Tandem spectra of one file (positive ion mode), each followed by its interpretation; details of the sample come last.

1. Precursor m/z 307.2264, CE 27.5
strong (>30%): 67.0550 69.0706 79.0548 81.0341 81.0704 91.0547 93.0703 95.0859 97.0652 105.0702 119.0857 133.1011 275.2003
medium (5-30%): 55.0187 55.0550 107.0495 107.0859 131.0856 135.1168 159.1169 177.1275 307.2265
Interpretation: Ion formula C19H31O3+; adduct and structure open.
Structure candidates for C19H30O3 [M+H]+, most likely first: 10% CCC=CCC1C(=O)C=CC1CCCCCCCC(=O)OC | 90% not listed
Peaks: 307.2265: C19H31O3+ (precursor) | 275.2003: C18H27O2+ (loss of CH4O) | 177.1275: C12H17O+ | 159.1169: C12H15+ | 135.1168: C10H15+ | 133.1011: C10H13+ | 131.0856: C10H11+ | 119.0857: C9H11+ | 107.0859: C8H11+ | 107.0495: C7H7O+ | 105.0702: C8H9+ | 97.0652: C6H9O+ | 95.0859: C7H11+ | 93.0703: C7H9+ | 91.0547: C7H7+ | 81.0704: C6H9+ | 81.0341: C5H5O+ | 79.0548: C6H7+ | 69.0706: C5H9+ | 67.0550: C5H7+ | 55.0550: C4H7+ | 55.0187: C3H3O+

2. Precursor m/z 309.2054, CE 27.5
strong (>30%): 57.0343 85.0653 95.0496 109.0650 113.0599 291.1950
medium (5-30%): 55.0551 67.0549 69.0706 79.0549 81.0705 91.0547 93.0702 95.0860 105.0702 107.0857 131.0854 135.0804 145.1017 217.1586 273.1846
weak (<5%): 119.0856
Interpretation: Ion formula C18H29O4+; adduct and structure open.
Structure candidates for C18H28O4 [M+H]+, most likely first: 11% 9-L1-PhytoP (LMFA02030005), CCC1=C(C=CC(O)CCCCCCCC(=O)O)CCC1=O | 89% not listed
Peaks: 291.1950: C18H27O3+ (loss of H2O) | 273.1846: C18H25O2+ (loss of 2 H2O) | 217.1586: C15H21O+ (loss of C3H8O3) | 145.1017: C11H13+ | 135.0804: C9H11O+ | 131.0854: C10H11+ | 119.0856: C9H11+ | 113.0599: C6H9O2+ | 109.0650: C7H9O+ | 107.0857: C8H11+ | 105.0702: C8H9+ | 95.0860: C7H11+ | 95.0496: C6H7O+ | 93.0702: C7H9+ | 91.0547: C7H7+ | 85.0653: C5H9O+ | 81.0705: C6H9+ | 79.0549: C6H7+ | 69.0706: C5H9+ | 67.0549: C5H7+ | 57.0343: C3H5O+ | 55.0551: C4H7+

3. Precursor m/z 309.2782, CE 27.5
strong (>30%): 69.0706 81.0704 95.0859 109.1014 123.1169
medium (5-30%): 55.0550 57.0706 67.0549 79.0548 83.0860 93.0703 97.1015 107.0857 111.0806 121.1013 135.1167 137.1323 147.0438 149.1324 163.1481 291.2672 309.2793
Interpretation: Ion formula C20H37O2+; adduct and structure open. Class: Fatty Acyls.
Peaks: 309.2793: C20H37O2+ (precursor) | 163.1481: C12H19+ | 149.1324: C11H17+ | 137.1323: C10H17+ | 135.1167: C10H15+ | 123.1169: C9H15+ | 121.1013: C9H13+ | 111.0806: C7H11O+ | 109.1014: C8H13+ | 107.0857: C8H11+ | 97.1015: C7H13+ | 95.0859: C7H11+ | 93.0703: C7H9+ | 83.0860: C6H11+ | 81.0704: C6H9+ | 79.0548: C6H7+ | 69.0706: C5H9+ | 67.0549: C5H7+ | 57.0706: C4H9+ | 55.0550: C4H7+

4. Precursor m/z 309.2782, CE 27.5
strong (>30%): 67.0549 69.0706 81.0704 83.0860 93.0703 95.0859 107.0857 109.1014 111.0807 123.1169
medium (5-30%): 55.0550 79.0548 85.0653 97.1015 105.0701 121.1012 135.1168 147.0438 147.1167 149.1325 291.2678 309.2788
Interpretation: Ion formula C20H37O2+; adduct and structure open. Class: Fatty Acyls.
Peaks: 309.2788: C20H37O2+ (precursor) | 291.2678: C20H35O+ (loss of H2O) | 149.1325: C11H17+ | 147.1167: C11H15+ | 135.1168: C10H15+ | 123.1169: C9H15+ | 121.1012: C9H13+ | 111.0807: C7H11O+ | 109.1014: C8H13+ | 107.0857: C8H11+ | 105.0701: C8H9+ | 97.1015: C7H13+ | 95.0859: C7H11+ | 93.0703: C7H9+ | 85.0653: C5H9O+ | 83.0860: C6H11+ | 81.0704: C6H9+ | 79.0548: C6H7+ | 69.0706: C5H9+ | 67.0549: C5H7+ | 55.0550: C4H7+

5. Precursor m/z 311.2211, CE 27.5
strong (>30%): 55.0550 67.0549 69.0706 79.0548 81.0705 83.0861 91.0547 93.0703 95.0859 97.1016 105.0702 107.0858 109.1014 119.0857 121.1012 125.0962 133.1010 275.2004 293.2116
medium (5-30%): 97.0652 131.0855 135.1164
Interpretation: Ion formula C18H31O4+; adduct and structure open. Class: Fatty Acyls.
Peaks: 293.2116: C18H29O3+ (loss of H2O) | 275.2004: C18H27O2+ (loss of 2 H2O) | 135.1164: C10H15+ | 133.1010: C10H13+ | 131.0855: C10H11+ | 125.0962: C8H13O+ | 121.1012: C9H13+ | 119.0857: C9H11+ | 109.1014: C8H13+ | 107.0858: C8H11+ | 105.0702: C8H9+ | 97.1016: C7H13+ | 97.0652: C6H9O+ | 95.0859: C7H11+ | 93.0703: C7H9+ | 91.0547: C7H7+ | 83.0861: C6H11+ | 81.0705: C6H9+ | 79.0548: C6H7+ | 69.0706: C5H9+ | 67.0549: C5H7+ | 55.0550: C4H7+

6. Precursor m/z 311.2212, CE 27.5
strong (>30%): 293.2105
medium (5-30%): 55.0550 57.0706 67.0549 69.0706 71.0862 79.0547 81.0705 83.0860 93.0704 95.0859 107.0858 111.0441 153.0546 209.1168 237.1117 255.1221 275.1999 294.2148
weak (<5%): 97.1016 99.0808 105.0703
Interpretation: Ion formula C18H31O4+; adduct and structure open.
Peaks: 293.2105: C18H29O3+ (loss of H2O) | 275.1999: C18H27O2+ (loss of 2 H2O) | 209.1168: C12H17O3+ | 153.0546: C8H9O3+ | 111.0441: C6H7O2+ | 107.0858: C8H11+ | 105.0703: C8H9+ | 99.0808: C6H11O+ | 97.1016: C7H13+ | 95.0859: C7H11+ | 93.0704: C7H9+ | 83.0860: C6H11+ | 81.0705: C6H9+ | 79.0547: C6H7+ | 71.0862: C5H11+ | 69.0706: C5H9+ | 67.0549: C5H7+ | 57.0706: C4H9+ | 55.0550: C4H7+

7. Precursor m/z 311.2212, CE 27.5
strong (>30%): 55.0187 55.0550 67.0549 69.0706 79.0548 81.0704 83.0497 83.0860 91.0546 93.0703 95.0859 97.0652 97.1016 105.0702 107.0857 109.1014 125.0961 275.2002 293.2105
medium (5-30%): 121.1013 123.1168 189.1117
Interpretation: Ion formula C18H31O4+; adduct and structure open. Class: Fatty Acyls.
Peaks: 293.2105: C18H29O3+ (loss of H2O) | 275.2002: C18H27O2+ (loss of 2 H2O) | 189.1117: C9H17O4+ | 125.0961: C8H13O+ | 123.1168: C9H15+ | 121.1013: C9H13+ | 109.1014: C8H13+ | 107.0857: C8H11+ | 105.0702: C8H9+ | 97.1016: C7H13+ | 97.0652: C6H9O+ | 95.0859: C7H11+ | 93.0703: C7H9+ | 91.0546: C7H7+ | 83.0860: C6H11+ | 83.0497: C5H7O+ | 81.0704: C6H9+ | 79.0548: C6H7+ | 69.0706: C5H9+ | 67.0549: C5H7+ | 55.0550: C4H7+ | 55.0187: C3H3O+

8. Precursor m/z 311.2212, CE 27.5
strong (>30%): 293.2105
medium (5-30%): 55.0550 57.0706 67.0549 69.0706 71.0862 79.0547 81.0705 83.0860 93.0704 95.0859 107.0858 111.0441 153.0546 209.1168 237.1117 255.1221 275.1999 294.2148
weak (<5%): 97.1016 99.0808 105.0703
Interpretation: Ion formula C18H31O4+; adduct and structure open.
Peaks: 293.2105: C18H29O3+ (loss of H2O) | 275.1999: C18H27O2+ (loss of 2 H2O) | 209.1168: C12H17O3+ | 153.0546: C8H9O3+ | 111.0441: C6H7O2+ | 107.0858: C8H11+ | 105.0703: C8H9+ | 99.0808: C6H11O+ | 97.1016: C7H13+ | 95.0859: C7H11+ | 93.0704: C7H9+ | 83.0860: C6H11+ | 81.0705: C6H9+ | 79.0547: C6H7+ | 71.0862: C5H11+ | 69.0706: C5H9+ | 67.0549: C5H7+ | 57.0706: C4H9+ | 55.0550: C4H7+

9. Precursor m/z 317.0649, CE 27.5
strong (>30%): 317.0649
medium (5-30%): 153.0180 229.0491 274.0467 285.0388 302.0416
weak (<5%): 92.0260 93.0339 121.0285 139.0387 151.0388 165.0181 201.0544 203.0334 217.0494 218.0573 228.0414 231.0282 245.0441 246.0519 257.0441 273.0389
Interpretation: Ion formula C16H13O7+; adduct and structure open. Class: Flavonoids.
Peaks: 317.0649: C16H13O7+ (precursor) | 302.0416: C15H10O7+• | 285.0388: C15H9O6+ (loss of CH4O) | 274.0467: C14H10O6+• | 273.0389: C14H9O6+ (loss of C2H4O) | 257.0441: C14H9O5+ (loss of C2H4O2) | 246.0519: C13H10O5+• | 245.0441: C13H9O5+ (loss of C3H4O2) | 231.0282: C12H7O5+ (loss of C4H6O2) | 229.0491: C13H9O4+ (loss of C3H4O3) | 228.0414: C13H8O4+• | 217.0494: C12H9O4+ | 203.0334: C11H7O4+ | 201.0544: C12H9O3+ | 165.0181: C8H5O4+ | 153.0180: C7H5O4+ | 151.0388: C8H7O3+ | 139.0387: C7H7O3+ | 121.0285: C7H5O2+ | 93.0339: C6H5O+ | 92.0260: C6H4O+•

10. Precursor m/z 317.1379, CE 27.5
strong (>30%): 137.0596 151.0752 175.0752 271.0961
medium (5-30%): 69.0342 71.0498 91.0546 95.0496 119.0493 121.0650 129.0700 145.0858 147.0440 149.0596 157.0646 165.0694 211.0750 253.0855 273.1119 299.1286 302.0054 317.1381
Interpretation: Ion C18H21O5+, likely [M+H]+ of C18H20O5; structure open.
Peaks: 317.1381: C18H21O5+ (precursor) | 299.1286: C18H19O4+ (loss of H2O) | 273.1119: C16H17O4+ (loss of C2H4O) | 271.0961: C16H15O4+ (loss of C2H6O) | 253.0855: C16H13O3+ (loss of C2H8O2) | 211.0750: C14H11O2+ | 175.0752: C11H11O2+ | 165.0694: C13H9+ | 157.0646: C11H9O+ | 151.0752: C9H11O2+ | 149.0596: C9H9O2+ | 147.0440: C9H7O2+ | 145.0858: C7H13O3+ | 137.0596: C8H9O2+ | 129.0700: C10H9+ | 121.0650: C8H9O+ | 119.0493: C8H7O+ | 95.0496: C6H7O+ | 91.0546: C7H7+ | 71.0498: C4H7O+ | 69.0342: C4H5O+

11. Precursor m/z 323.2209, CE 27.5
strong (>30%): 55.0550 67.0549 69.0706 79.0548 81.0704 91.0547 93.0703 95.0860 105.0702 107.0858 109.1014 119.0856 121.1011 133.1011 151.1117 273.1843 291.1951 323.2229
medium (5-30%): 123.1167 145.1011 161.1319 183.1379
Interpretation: Ion formula C19H31O4+; adduct and structure open.
Peaks: 323.2229: C19H31O4+ (precursor) | 291.1951: C18H27O3+ (loss of CH4O) | 273.1843: C18H25O2+ (loss of CH6O2) | 183.1379: C11H19O2+ | 161.1319: C12H17+ | 151.1117: C10H15O+ | 145.1011: C11H13+ | 133.1011: C10H13+ | 123.1167: C9H15+ | 121.1011: C9H13+ | 119.0856: C9H11+ | 109.1014: C8H13+ | 107.0858: C8H11+ | 105.0702: C8H9+ | 95.0860: C7H11+ | 93.0703: C7H9+ | 91.0547: C7H7+ | 81.0704: C6H9+ | 79.0548: C6H7+ | 69.0706: C5H9+ | 67.0549: C5H7+ | 55.0550: C4H7+

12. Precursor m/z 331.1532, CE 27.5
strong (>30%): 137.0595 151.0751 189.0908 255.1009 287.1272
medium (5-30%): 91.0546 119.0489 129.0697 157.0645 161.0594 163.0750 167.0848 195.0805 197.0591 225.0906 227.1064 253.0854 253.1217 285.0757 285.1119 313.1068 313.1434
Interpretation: Ion formula C19H23O5+; adduct and structure open.
Peaks: 313.1434: C19H21O4+ (loss of H2O) | 287.1272: C17H19O4+ (loss of C2H4O) | 285.1119: C17H17O4+ (loss of C2H6O) | 255.1009: C16H15O3+ (loss of C3H8O2) | 253.1217: C17H17O2+ (loss of C2H6O3) | 253.0854: C16H13O3+ (loss of C3H10O2) | 227.1064: C15H15O2+ | 225.0906: C15H13O2+ | 197.0591: C13H9O2+ | 195.0805: C14H11O+ | 189.0908: C12H13O2+ | 167.0848: C13H11+ | 163.0750: C10H11O2+ | 161.0594: C10H9O2+ | 157.0645: C11H9O+ | 151.0751: C9H11O2+ | 137.0595: C8H9O2+ | 129.0697: C10H9+ | 119.0489: C8H7O+ | 91.0546: C7H7+

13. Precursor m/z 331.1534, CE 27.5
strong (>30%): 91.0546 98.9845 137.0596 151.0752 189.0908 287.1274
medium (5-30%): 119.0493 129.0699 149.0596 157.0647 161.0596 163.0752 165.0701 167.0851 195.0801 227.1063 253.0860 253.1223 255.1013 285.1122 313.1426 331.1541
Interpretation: Ion formula C19H23O5+; adduct and structure open.
Peaks: 331.1541: C19H23O5+ (precursor) | 287.1274: C17H19O4+ (loss of C2H4O) | 285.1122: C17H17O4+ (loss of C2H6O) | 255.1013: C16H15O3+ (loss of C3H8O2) | 253.1223: C17H17O2+ (loss of C2H6O3) | 253.0860: C16H13O3+ (loss of C3H10O2) | 227.1063: C15H15O2+ | 195.0801: C14H11O+ | 189.0908: C12H13O2+ | 167.0851: C13H11+ | 165.0701: C13H9+ | 163.0752: C10H11O2+ | 161.0596: C10H9O2+ | 157.0647: C11H9O+ | 151.0752: C9H11O2+ | 149.0596: C9H9O2+ | 137.0596: C8H9O2+ | 129.0699: C10H9+ | 119.0493: C8H7O+ | 91.0546: C7H7+

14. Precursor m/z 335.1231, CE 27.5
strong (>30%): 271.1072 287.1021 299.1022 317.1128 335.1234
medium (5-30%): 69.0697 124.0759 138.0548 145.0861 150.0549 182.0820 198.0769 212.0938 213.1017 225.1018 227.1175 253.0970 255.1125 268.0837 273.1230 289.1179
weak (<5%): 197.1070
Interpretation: Ion C16H19N2O6+, likely [M+H]+ of C16H18N2O6; structure open.
Peaks: 335.1234: C16H19N2O6+ (precursor) | 317.1128: C16H17N2O5+ (loss of H2O) | 299.1022: C16H15N2O4+ (loss of 2 H2O) | 289.1179: C15H17N2O4+ (loss of CH2O2) | 287.1021: C15H15N2O4+ (loss of CH4O2) | 273.1230: C15H17N2O3+ (loss of CH2O3) | 271.1072: C15H15N2O3+ (loss of CH2O2 + H2O) | 255.1125: C15H15N2O2+ (loss of CH4O4) | 253.0970: C15H13N2O2+ (loss of CH6O4) | 227.1175: C14H15N2O+ | 225.1018: C14H13N2O+ | 213.1017: C13H13N2O+ | 198.0769: C9H12NO4+ | 197.1070: C13H13N2+ | 182.0820: C9H12NO3+ | 150.0549: C8H8NO2+ | 145.0861: C7H13O3+ | 138.0548: C7H8NO2+ | 124.0759: C7H10NO+ | 69.0697: C5H9+

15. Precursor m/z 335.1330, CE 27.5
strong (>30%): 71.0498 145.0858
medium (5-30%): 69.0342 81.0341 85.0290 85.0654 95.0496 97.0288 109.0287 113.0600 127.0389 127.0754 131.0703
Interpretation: Ion formula C14H23O9+; adduct and structure open.
Peaks: 145.0858: C7H13O3+ | 131.0703: C6H11O3+ | 127.0754: C7H11O2+ | 127.0389: C6H7O3+ | 113.0600: C6H9O2+ | 109.0287: C6H5O2+ | 97.0288: C5H5O2+ | 95.0496: C6H7O+ | 85.0654: C5H9O+ | 85.0290: C4H5O2+ | 81.0341: C5H5O+ | 71.0498: C4H7O+ | 69.0342: C4H5O+

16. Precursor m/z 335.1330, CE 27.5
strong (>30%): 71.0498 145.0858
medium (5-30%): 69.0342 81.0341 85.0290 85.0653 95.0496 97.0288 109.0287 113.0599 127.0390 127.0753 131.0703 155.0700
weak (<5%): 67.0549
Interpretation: Ion formula C14H23O9+; adduct and structure open.
Peaks: 155.0700: C8H11O3+ | 145.0858: C7H13O3+ | 131.0703: C6H11O3+ | 127.0753: C7H11O2+ | 127.0390: C6H7O3+ | 113.0599: C6H9O2+ | 109.0287: C6H5O2+ | 97.0288: C5H5O2+ | 95.0496: C6H7O+ | 85.0653: C5H9O+ | 85.0290: C4H5O2+ | 81.0341: C5H5O+ | 71.0498: C4H7O+ | 69.0342: C4H5O+ | 67.0549: C5H7+

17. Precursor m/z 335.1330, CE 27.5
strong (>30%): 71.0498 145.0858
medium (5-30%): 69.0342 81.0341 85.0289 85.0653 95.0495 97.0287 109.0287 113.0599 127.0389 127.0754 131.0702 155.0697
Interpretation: Ion formula C14H23O9+; adduct and structure open.
Peaks: 155.0697: C8H11O3+ | 145.0858: C7H13O3+ | 131.0702: C6H11O3+ | 127.0754: C7H11O2+ | 127.0389: C6H7O3+ | 113.0599: C6H9O2+ | 109.0287: C6H5O2+ | 97.0287: C5H5O2+ | 95.0495: C6H7O+ | 85.0653: C5H9O+ | 85.0289: C4H5O2+ | 81.0341: C5H5O+ | 71.0498: C4H7O+ | 69.0342: C4H5O+

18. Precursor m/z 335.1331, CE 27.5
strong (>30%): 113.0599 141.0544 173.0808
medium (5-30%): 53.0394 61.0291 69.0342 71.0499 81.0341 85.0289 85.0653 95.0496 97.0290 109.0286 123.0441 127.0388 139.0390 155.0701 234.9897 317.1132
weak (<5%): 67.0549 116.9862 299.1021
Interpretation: Ion C14H23O9+, likely [M+H]+ of C14H22O9; structure open.
Peaks: 173.0808: C8H13O4+ | 155.0701: C8H11O3+ | 141.0544: C7H9O3+ | 139.0390: C7H7O3+ | 127.0388: C6H7O3+ | 123.0441: C7H7O2+ | 113.0599: C6H9O2+ | 109.0286: C6H5O2+ | 97.0290: C5H5O2+ | 95.0496: C6H7O+ | 85.0653: C5H9O+ | 85.0289: C4H5O2+ | 81.0341: C5H5O+ | 71.0499: C4H7O+ | 69.0342: C4H5O+ | 67.0549: C5H7+ | 61.0291: C2H5O2+ | 53.0394: C4H5+

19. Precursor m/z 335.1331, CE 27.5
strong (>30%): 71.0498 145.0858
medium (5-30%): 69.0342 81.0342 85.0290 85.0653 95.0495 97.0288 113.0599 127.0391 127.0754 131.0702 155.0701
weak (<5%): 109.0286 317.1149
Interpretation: Ion formula C14H23O9+; adduct and structure open.
Peaks: 155.0701: C8H11O3+ | 145.0858: C7H13O3+ | 131.0702: C6H11O3+ | 127.0754: C7H11O2+ | 127.0391: C6H7O3+ | 113.0599: C6H9O2+ | 109.0286: C6H5O2+ | 97.0288: C5H5O2+ | 95.0495: C6H7O+ | 85.0653: C5H9O+ | 85.0290: C4H5O2+ | 81.0342: C5H5O+ | 71.0498: C4H7O+ | 69.0342: C4H5O+

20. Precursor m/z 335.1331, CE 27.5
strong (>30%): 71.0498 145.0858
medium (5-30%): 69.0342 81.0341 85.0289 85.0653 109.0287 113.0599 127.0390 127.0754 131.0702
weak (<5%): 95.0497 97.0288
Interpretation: Ion formula C14H23O9+; adduct and structure open.
Peaks: 145.0858: C7H13O3+ | 131.0702: C6H11O3+ | 127.0754: C7H11O2+ | 127.0390: C6H7O3+ | 113.0599: C6H9O2+ | 109.0287: C6H5O2+ | 97.0288: C5H5O2+ | 95.0497: C6H7O+ | 85.0653: C5H9O+ | 85.0289: C4H5O2+ | 81.0341: C5H5O+ | 71.0498: C4H7O+ | 69.0342: C4H5O+

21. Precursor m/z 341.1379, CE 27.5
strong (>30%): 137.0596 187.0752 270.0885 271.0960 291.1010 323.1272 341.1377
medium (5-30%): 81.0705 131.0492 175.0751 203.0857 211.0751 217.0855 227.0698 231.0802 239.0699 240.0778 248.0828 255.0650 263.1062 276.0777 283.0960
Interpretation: Ion formula C20H21O5+; adduct and structure open.
Peaks: 341.1377: C20H21O5+ (precursor) | 323.1272: C20H19O4+ (loss of H2O) | 291.1010: C19H15O3+ (loss of CH6O2) | 283.0960: C17H15O4+ (loss of C3H6O) | 276.0777: C18H12O3+• | 271.0960: C16H15O4+ (loss of C4H6O) | 270.0885: C16H14O4+• | 263.1062: C18H15O2+ (loss of C2H6O3) | 255.0650: C15H11O4+ (loss of C5H10O) | 248.0828: C17H12O2+• | 240.0778: C15H12O3+• | 239.0699: C15H11O3+ | 231.0802: C17H11O+ | 227.0698: C14H11O3+ | 217.0855: C13H13O3+ | 211.0751: C14H11O2+ | 203.0857: C16H11+ | 187.0752: C12H11O2+ | 175.0751: C11H11O2+ | 137.0596: C8H9O2+ | 131.0492: C9H7O+ | 81.0705: C6H9+

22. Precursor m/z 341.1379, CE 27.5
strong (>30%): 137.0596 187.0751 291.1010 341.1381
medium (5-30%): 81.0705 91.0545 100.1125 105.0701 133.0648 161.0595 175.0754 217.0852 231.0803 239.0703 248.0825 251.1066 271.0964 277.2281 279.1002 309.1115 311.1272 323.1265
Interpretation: Ion formula C20H21O5+; adduct and structure open.
Peaks: 341.1381: C20H21O5+ (precursor) | 311.1272: C19H19O4+ (loss of CH2O) | 309.1115: C19H17O4+ (loss of CH4O) | 291.1010: C19H15O3+ (loss of CH6O2) | 271.0964: C16H15O4+ (loss of C4H6O) | 251.1066: C17H15O2+ (loss of C3H6O3) | 248.0825: C17H12O2+• | 239.0703: C15H11O3+ | 231.0803: C17H11O+ | 217.0852: C13H13O3+ | 187.0751: C12H11O2+ | 175.0754: C11H11O2+ | 161.0595: C10H9O2+ | 137.0596: C8H9O2+ | 133.0648: C9H9O+ | 105.0701: C8H9+ | 91.0545: C7H7+ | 81.0705: C6H9+

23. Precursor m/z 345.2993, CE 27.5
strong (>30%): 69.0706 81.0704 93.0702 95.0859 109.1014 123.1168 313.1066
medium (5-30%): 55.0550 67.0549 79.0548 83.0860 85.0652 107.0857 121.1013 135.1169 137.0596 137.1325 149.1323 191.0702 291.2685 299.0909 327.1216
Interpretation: Ion formula C20H41O4+; adduct and structure open.
Peaks: 291.2685: C20H35O+ (loss of 3 H2O) | 149.1323: C11H17+ | 137.1325: C10H17+ | 135.1169: C10H15+ | 123.1168: C9H15+ | 121.1013: C9H13+ | 109.1014: C8H13+ | 107.0857: C8H11+ | 95.0859: C7H11+ | 93.0702: C7H9+ | 85.0652: C5H9O+ | 83.0860: C6H11+ | 81.0704: C6H9+ | 79.0548: C6H7+ | 69.0706: C5H9+ | 67.0549: C5H7+ | 55.0550: C4H7+

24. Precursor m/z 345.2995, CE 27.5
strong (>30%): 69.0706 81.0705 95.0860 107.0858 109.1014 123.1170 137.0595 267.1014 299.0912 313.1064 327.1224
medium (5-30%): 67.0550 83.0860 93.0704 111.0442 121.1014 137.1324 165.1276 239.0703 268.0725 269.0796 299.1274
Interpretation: Ion formula C20H41O4+; adduct and structure open.
Peaks: 165.1276: C11H17O+ | 137.1324: C10H17+ | 123.1170: C9H15+ | 121.1014: C9H13+ | 111.0442: C6H7O2+ | 109.1014: C8H13+ | 107.0858: C8H11+ | 95.0860: C7H11+ | 93.0704: C7H9+ | 83.0860: C6H11+ | 81.0705: C6H9+ | 69.0706: C5H9+ | 67.0550: C5H7+

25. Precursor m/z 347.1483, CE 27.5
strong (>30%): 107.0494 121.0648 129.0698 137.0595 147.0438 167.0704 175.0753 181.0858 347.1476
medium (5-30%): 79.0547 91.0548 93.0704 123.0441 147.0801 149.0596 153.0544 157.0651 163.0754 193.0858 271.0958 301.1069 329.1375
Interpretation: Ion formula C19H23O6+; adduct and structure open.
Peaks: 347.1476: C19H23O6+ (precursor) | 301.1069: C17H17O5+ (loss of C2H6O) | 271.0958: C16H15O4+ (loss of C3H8O2) | 193.0858: C11H13O3+ | 181.0858: C10H13O3+ | 175.0753: C11H11O2+ | 167.0704: C9H11O3+ | 163.0754: C10H11O2+ | 157.0651: C11H9O+ | 153.0544: C8H9O3+ | 149.0596: C9H9O2+ | 147.0801: C10H11O+ | 147.0438: C9H7O2+ | 137.0595: C8H9O2+ | 129.0698: C10H9+ | 123.0441: C7H7O2+ | 121.0648: C8H9O+ | 107.0494: C7H7O+ | 93.0704: C7H9+ | 91.0548: C7H7+ | 79.0547: C6H7+

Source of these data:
Study organism: Quercus aliena var. acutiserrata
Mass spectrometer: Q Exactive
Project: Reference metabolome of Quercus aliena var. acutiserrata, several tissues, redundant spectra removed
